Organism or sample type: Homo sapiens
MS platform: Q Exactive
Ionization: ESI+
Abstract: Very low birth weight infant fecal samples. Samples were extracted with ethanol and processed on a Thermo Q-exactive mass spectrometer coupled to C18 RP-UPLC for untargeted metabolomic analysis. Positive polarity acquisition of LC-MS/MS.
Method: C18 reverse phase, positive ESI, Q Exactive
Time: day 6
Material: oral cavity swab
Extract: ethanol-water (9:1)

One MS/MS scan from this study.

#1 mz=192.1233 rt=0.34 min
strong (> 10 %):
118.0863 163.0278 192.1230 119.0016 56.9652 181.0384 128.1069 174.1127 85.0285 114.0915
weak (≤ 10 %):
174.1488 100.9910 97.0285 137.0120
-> The ion is C8H18NO4+. Confidence 1.00.
Peaks:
  m/z 85.0285 C4H5O2+ (C4H13NO2 lost)
  m/z 97.0285 C5H5O2+ (C3H13NO2 lost)
  m/z 174.1127 C8H16NO3+ (H2O lost)
  m/z 192.1230 precursor
